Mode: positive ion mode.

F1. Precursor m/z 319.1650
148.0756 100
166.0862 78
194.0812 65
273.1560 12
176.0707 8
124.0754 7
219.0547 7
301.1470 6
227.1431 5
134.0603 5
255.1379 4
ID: Likely formula C17H22N2O4 ([M+H]+, ion C17H23N2O4+). Elutes at 5.3 min.
Peaks: 124.0754 = C7H10NO+; 134.0603 = C8H8NO+; 148.0756 = C9H10NO+; 166.0862 = C9H12NO2+; 176.0707 = C10H10NO2+; 194.0812 = C10H12NO3+; 227.1431 = C16H19O+ (loss of CH4N2O3)

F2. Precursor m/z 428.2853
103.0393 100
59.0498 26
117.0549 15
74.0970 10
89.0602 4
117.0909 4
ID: Likely formula C19H38O9 ([M+NH4]+, ion C19H42NO9+). Class: Carboxylic acids and derivatives. Elutes at 5.3 min.
Peaks: 59.0498 = C3H7O+; 89.0602 = C4H9O2+; 103.0393 = C4H7O3+; 117.0549 = C5H9O3+; 117.0909 = C6H13O2+
Candidates, with the chance of each: COCCOCCOCCOCCOCCOCCOCC(=O)OC(C)(C)C as [M+NH4]+, p=0.30; COCCOCCOCCOCCOCCOCCOCCOCCOCCN as [M+H]+, p=0.04; CCCCOCCOCCOCCOCCOCCOCCOCC(=O)OC as [M+NH4]+, p=0.03; other, p=0.63

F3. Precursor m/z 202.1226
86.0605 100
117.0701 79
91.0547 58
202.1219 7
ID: Likely formula C13H15NO ([M+H]+, ion C13H16NO+). Elutes at 5.3 min.
Peaks: 86.0605 = C4H8NO+; 91.0547 = C7H7+; 117.0701 = C9H9+ (loss of C4H7NO); 202.1219 = C13H16NO+ (precursor)

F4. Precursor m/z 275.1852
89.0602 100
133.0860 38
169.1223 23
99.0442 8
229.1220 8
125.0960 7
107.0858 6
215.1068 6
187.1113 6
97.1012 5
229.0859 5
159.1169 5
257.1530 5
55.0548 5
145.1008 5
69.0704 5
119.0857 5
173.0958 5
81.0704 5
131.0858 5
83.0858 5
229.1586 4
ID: Composition C14H27O5+; not identified further. Elutes at 5.4 min.
Peaks: 55.0548 = C4H7+; 69.0704 = C5H9+; 81.0704 = C6H9+; 83.0858 = C6H11+; 89.0602 = C4H9O2+; 97.1012 = C7H13+; 99.0442 = C5H7O2+; 107.0858 = C8H11+; 119.0857 = C9H11+; 125.0960 = C8H13O+; 131.0858 = C10H11+; 133.0860 = C6H13O3+; 145.1008 = C11H13+; 159.1169 = C12H15+; 169.1223 = C10H17O2+; 173.0958 = C12H13O+; 187.1113 = C13H15O+ (loss of CH12O4)

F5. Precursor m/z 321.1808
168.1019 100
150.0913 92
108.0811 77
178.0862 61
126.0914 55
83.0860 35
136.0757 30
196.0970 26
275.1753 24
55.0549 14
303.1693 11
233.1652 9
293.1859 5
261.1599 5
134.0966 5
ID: Likely formula C17H24N2O4 ([M+H]+, ion C17H25N2O4+). Elutes at 5.4 min.
Peaks: 55.0549 = C4H7+; 83.0860 = C6H11+; 108.0811 = C7H10N+; 126.0914 = C7H12NO+; 134.0966 = C9H12N+; 136.0757 = C8H10NO+; 150.0913 = C9H12NO+; 168.1019 = C9H14NO2+; 178.0862 = C10H12NO2+; 196.0970 = C10H14NO3+; 233.1652 = C14H21N2O+ (loss of C3H4O3); 261.1599 = C15H21N2O2+ (loss of C2H4O2); 275.1753 = C16H23N2O2+ (loss of CH2O2); 293.1859 = C16H25N2O3+ (loss of CO)

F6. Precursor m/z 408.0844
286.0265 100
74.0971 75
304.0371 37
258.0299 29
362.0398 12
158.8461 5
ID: Likely formula C19H18ClNO7 ([M+H]+, ion C19H19ClNO7+). Class: Benzene and substituted derivatives. Elutes at 5.4 min.
Peaks: 74.0971 = C4H12N+; 258.0299 = C11H11ClO5+•; 286.0265 = C15H9ClNO3+; 304.0371 = C15H11ClNO4+
Candidates for C19H18ClNO7 [M+H]+, with the chance of each: CCOC(=O)c1c(COCC(=O)O)nc(C)c(C(=O)O)c1-c1ccccc1Cl, p=0.48; CCOC(=O)c1c(C)nc(CO)c(C(=O)OCC(=O)O)c1-c1ccccc1Cl (in silico), p=0.03; other, p=0.49

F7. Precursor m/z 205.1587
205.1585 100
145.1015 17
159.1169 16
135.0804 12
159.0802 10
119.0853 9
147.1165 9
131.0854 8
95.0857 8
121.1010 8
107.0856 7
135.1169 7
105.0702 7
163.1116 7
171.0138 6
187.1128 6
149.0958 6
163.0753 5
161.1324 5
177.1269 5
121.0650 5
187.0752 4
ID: Composition C14H21O+; not identified further. Elutes at 5.4 min.
Peaks: 95.0857 = C7H11+; 105.0702 = C8H9+; 107.0856 = C8H11+ (loss of C6H10O); 119.0853 = C9H11+ (loss of C5H10O); 121.0650 = C8H9O+ (loss of C6H12); 121.1010 = C9H13+ (loss of C5H8O); 131.0854 = C10H11+ (loss of C4H10O); 135.0804 = C9H11O+ (loss of C5H10); 135.1169 = C10H15+ (loss of C4H6O); 145.1015 = C11H13+ (loss of C3H8O); 147.1165 = C11H15+ (loss of C3H6O); 149.0958 = C10H13O+ (loss of C4H8); 159.1169 = C12H15+ (loss of C2H6O); 161.1324 = C12H17+ (loss of C2H4O); 163.1116 = C11H15O+ (loss of C3H6); 177.1269 = C12H17O+ (loss of C2H4); 205.1585 = C14H21O+ (precursor)

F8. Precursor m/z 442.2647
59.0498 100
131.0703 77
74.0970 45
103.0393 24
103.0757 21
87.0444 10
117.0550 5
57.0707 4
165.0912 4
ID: Composition C19H40NO10+; not identified further. Elutes at 5.4 min.
Peaks: 57.0707 = C4H9+; 59.0498 = C3H7O+; 87.0444 = C4H7O2+; 103.0393 = C4H7O3+; 103.0757 = C5H11O2+; 117.0550 = C5H9O3+; 131.0703 = C6H11O3+; 165.0912 = C10H13O2+

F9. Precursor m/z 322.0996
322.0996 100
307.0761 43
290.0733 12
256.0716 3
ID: Likely formula C15H13F2N3O3 ([M+H]+, ion C15H14F2N3O3+). Elutes at 5.4 min.
Peaks: 256.0716 = C13H10N3O3+ (loss of C2H4F2); 290.0733 = C14H10F2N3O2+ (loss of CH4O); 307.0761 = C14H11F2N3O3+•; 322.0996 = C15H14F2N3O3+ (precursor)

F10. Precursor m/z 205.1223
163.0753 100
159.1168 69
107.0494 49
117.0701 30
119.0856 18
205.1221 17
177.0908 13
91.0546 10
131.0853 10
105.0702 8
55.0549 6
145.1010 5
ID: Best structure, with high confidence: 2-Hydroxyibuprofen, CC(C(=O)O)c1ccc(CC(C)(C)O)cc1 (C13H18O3, [M+H-H2O]+). Class: Phenylpropanoic acids. Elutes at 5.5 min.
Peaks: 55.0549 = C4H7+; 91.0546 = C7H7+ benzyl/tropylium; 105.0702 = C8H9+; 107.0494 = C7H7O+ (loss of C6H10O); 117.0701 = C9H9+ (loss of C4H8O2); 119.0856 = C9H11+ (loss of C4H6O2); 131.0853 = C10H11+ (loss of C3H6O2); 145.1010 = C11H13+ (loss of C2H4O2); 159.1168 = C12H15+ (loss of CH2O2); 163.0753 = C10H11O2+ (loss of C3H6); 177.0908 = C11H13O2+ (loss of C2H4); 205.1221 = C13H17O2+ (precursor)
Candidates for C13H18O3 [M+H-H2O]+, with the chance of each: 2-Hydroxyibuprofen, CC(C(=O)O)c1ccc(CC(C)(C)O)cc1, p=0.93; 1-Hydroxyibuprofen, CC(C(=O)O)c1ccc(C(O)C(C)C)cc1, p=0.03; other, p=0.04

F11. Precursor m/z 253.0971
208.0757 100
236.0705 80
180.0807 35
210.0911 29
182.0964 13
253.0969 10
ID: Likely formula C15H12N2O2 ([M+H]+, ion C15H13N2O2+). Class: Benzazepines. Elutes at 5.5 min.
Peaks: 180.0807 = C13H10N+ (loss of C2H3NO2); 182.0964 = C13H12N+ (loss of C2HNO2); 208.0757 = C14H10NO+ (loss of CH3NO); 210.0911 = C14H12NO+ (loss of HNCO); 236.0705 = C15H10NO2+ (loss of NH3); 253.0969 = C15H13N2O2+ (precursor)

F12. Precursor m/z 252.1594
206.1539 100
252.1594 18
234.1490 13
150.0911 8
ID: Likely formula C14H21NO3 ([M+H]+, ion C14H22NO3+). Elutes at 5.5 min.
Peaks: 150.0911 = C9H12NO+; 206.1539 = C13H20NO+ (loss of CH2O2); 234.1490 = C14H20NO2+ (loss of H2O); 252.1594 = C14H22NO3+ (precursor)
Candidates for C14H21NO3 [M+H]+, with the chance of each: 2-(4-methoxyanilino)heptanoic acid, CCCCCC(Nc1ccc(OC)cc1)C(=O)O, p=0.15; 2-(4-methoxyanilino)-3-methylhexanoic acid, CCCC(C)C(Nc1ccc(OC)cc1)C(=O)O, p=0.03; other, p=0.82

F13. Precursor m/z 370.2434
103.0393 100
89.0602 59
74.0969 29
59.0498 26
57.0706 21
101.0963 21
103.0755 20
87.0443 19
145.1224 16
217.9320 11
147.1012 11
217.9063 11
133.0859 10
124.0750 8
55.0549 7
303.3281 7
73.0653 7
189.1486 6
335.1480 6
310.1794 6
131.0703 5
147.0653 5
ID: Composition C16H36NO8+; not identified further. Elutes at 5.5 min.
Peaks: 55.0549 = C4H7+; 57.0706 = C4H9+; 59.0498 = C3H7O+; 73.0653 = C4H9O+; 87.0443 = C4H7O2+; 89.0602 = C4H9O2+; 101.0963 = C6H13O+; 103.0393 = C4H7O3+; 103.0755 = C5H11O2+; 131.0703 = C6H11O3+; 133.0859 = C6H13O3+; 145.1224 = C8H17O2+; 147.0653 = C6H11O4+; 147.1012 = C7H15O3+; 189.1486 = C10H21O3+

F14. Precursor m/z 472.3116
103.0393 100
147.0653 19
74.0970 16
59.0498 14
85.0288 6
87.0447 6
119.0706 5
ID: Likely formula C21H42O10 ([M+NH4]+, ion C21H46NO10+). Elutes at 5.5 min.
Peaks: 59.0498 = C3H7O+; 85.0288 = C4H5O2+; 87.0447 = C4H7O2+; 103.0393 = C4H7O3+; 119.0706 = C5H11O3+; 147.0653 = C6H11O4+

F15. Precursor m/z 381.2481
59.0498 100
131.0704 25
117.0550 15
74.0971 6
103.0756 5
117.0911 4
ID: Likely formula C18H36O8 ([M+H]+, ion C18H37O8+). Class: Organooxygen compounds. Elutes at 5.5 min.
Peaks: 59.0498 = C3H7O+; 103.0756 = C5H11O2+; 117.0550 = C5H9O3+; 117.0911 = C6H13O2+; 131.0704 = C6H11O3+
Candidates for C18H36O8 [M+H]+, with the chance of each: CC(O)COC(C)COC(C)COC(C)COC(C)COC(C)C(=O)O (in silico), p=0.18; CC(O)COC(C)COC(C)COC(C)C(=O)OC(C)COC(C)CO, p=0.05; CC(O)COC(C)COC(C)COC(C)COC(C)COCCC(=O)O, p=0.03; other, p=0.74

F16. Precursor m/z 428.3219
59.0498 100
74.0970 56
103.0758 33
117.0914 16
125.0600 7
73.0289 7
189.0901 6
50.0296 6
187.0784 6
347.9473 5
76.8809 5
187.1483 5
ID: Composition C20H46NO8+; not identified further. Class: Organooxygen compounds. Elutes at 5.6 min.
Peaks: 59.0498 = C3H7O+; 73.0289 = C3H5O2+; 103.0758 = C5H11O2+; 117.0914 = C6H13O2+; 125.0600 = C7H9O2+; 187.1483 = C14H19+

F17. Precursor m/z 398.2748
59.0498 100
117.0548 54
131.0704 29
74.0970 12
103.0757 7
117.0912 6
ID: Likely formula C18H36O8 ([M+NH4]+, ion C18H40NO8+). Elutes at 5.6 min.
Peaks: 59.0498 = C3H7O+; 103.0757 = C5H11O2+; 117.0548 = C5H9O3+; 117.0912 = C6H13O2+; 131.0704 = C6H11O3+
Candidates for C18H36O8 [M+NH4]+, with the chance of each: CC(O)COC(C)COC(C)COC(C)C(=O)OC(C)COC(C)CO, p=0.06; COCCOCCOCCOCCOCCOCCC(=O)OC(C)(C)C, p=0.04; other, p=0.90

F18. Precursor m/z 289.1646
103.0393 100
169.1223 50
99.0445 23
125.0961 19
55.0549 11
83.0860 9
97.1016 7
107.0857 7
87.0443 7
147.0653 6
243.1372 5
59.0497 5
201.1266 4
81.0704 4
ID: Composition C14H25O6+; not identified further. Elutes at 5.6 min.
Peaks: 55.0549 = C4H7+; 59.0497 = C3H7O+; 81.0704 = C6H9+; 83.0860 = C6H11+; 87.0443 = C4H7O2+; 97.1016 = C7H13+; 99.0445 = C5H7O2+; 103.0393 = C4H7O3+; 107.0857 = C8H11+; 125.0961 = C8H13O+; 147.0653 = C6H11O4+; 169.1223 = C10H17O2+

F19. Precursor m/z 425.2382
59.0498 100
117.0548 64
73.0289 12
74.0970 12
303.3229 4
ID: Composition C19H37O10+; not identified further. Another ion of the same compound would help confirm this. Elutes at 5.6 min.
Peaks: 59.0498 = C3H7O+; 73.0289 = C3H5O2+; 117.0548 = C5H9O3+

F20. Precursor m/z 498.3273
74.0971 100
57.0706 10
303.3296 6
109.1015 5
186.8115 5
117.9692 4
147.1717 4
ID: Composition C23H48NO10+; not identified further. Another ion of the same compound would help confirm this. Elutes at 5.6 min.
Peaks: 57.0706 = C4H9+; 74.0971 = C4H12N+; 109.1015 = C8H13+

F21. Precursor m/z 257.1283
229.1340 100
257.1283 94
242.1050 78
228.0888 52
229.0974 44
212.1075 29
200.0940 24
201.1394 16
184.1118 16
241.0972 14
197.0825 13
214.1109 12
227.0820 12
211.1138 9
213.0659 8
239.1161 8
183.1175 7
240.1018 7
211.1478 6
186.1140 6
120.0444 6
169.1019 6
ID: Composition C15H17N2O2+; not identified further. Elutes at 5.7 min.
Peaks: 120.0444 = C7H6NO+; 169.1019 = C13H13+ (loss of C2H4N2O2); 183.1175 = C14H15+ (loss of CH2N2O2); 184.1118 = C13H14N+ (loss of C2H3NO2); 200.0940 = C12H12N2O+•; 201.1394 = C13H17N2+ (loss of C2O2); 212.1075 = C14H14NO+ (loss of CH3NO); 213.0659 = C12H9N2O2+ (loss of C3H8); 214.1109 = C13H14N2O+•; 227.0820 = C13H11N2O2+ (loss of C2H6); 228.0888 = C13H12N2O2+•; 229.0974 = C13H13N2O2+ (loss of C2H4); 229.1340 = C14H17N2O+ (loss of CO); 240.1018 = C15H14NO2+ (loss of NH3); 241.0972 = C14H13N2O2+ (loss of CH4); 242.1050 = C14H14N2O2+•; 257.1283 = C15H17N2O2+ (precursor)

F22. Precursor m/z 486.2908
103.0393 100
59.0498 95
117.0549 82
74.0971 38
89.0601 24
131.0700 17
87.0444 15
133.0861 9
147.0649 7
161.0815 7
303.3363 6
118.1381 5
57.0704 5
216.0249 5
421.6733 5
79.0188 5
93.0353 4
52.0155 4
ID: Composition C21H44NO11+; not identified further. Class: Carboxylic acids and derivatives. Elutes at 5.7 min.
Peaks: 57.0704 = C4H9+; 59.0498 = C3H7O+; 79.0188 = C5H3O+; 87.0444 = C4H7O2+; 89.0601 = C4H9O2+; 103.0393 = C4H7O3+; 117.0549 = C5H9O3+; 131.0700 = C6H11O3+; 133.0861 = C6H13O3+; 147.0649 = C6H11O4+; 161.0815 = C7H13O4+

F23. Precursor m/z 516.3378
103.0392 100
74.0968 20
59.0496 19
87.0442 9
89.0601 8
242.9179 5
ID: Likely formula C23H46O11 ([M+NH4]+, ion C23H50NO11+). Class: Carboxylic acids and derivatives. Elutes at 5.7 min.
Peaks: 59.0496 = C3H7O+; 87.0442 = C4H7O2+; 89.0601 = C4H9O2+; 103.0392 = C4H7O3+
Candidates for C23H46O11 [M+NH4]+, with the chance of each: COCCOCCOCCOCCOCCOCCOCCOCCOCC(=O)OC(C)(C)C, p=0.48; CCC(C)COCCOCCOCCOCCOCCOCCOCCOCCOCC(=O)O, p=0.03; CCCCCOCCOCCOCCOCCOCCOCCOCCOCCOCC(=O)O, p=0.03; other, p=0.46

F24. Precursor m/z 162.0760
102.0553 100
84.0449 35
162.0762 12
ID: Composition C6H12NO4+; not identified further. Class: Carboxylic acids and derivatives. Elutes at 5.7 min.
Peaks: 84.0449 = C4H6NO+ (loss of C2H6O3); 102.0553 = C4H8NO2+ (loss of C2H4O2); 162.0762 = C6H12NO4+ (precursor)

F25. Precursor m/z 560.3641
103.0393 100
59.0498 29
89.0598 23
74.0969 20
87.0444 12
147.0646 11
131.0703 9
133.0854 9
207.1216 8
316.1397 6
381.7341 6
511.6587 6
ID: Composition C25H54NO12+; not identified further. Class: Carboxylic acids and derivatives. Elutes at 5.7 min.
Peaks: 59.0498 = C3H7O+; 87.0444 = C4H7O2+; 89.0598 = C4H9O2+; 103.0393 = C4H7O3+; 131.0703 = C6H11O3+; 133.0854 = C6H13O3+; 147.0646 = C6H11O4+

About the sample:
Source given for the study: environmental samples
Instrument: Q Exactive HF
Preparation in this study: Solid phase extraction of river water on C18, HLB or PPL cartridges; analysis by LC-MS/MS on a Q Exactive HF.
Extract: HLB solid phase extraction
Material: river water dissolved organic matter
Title: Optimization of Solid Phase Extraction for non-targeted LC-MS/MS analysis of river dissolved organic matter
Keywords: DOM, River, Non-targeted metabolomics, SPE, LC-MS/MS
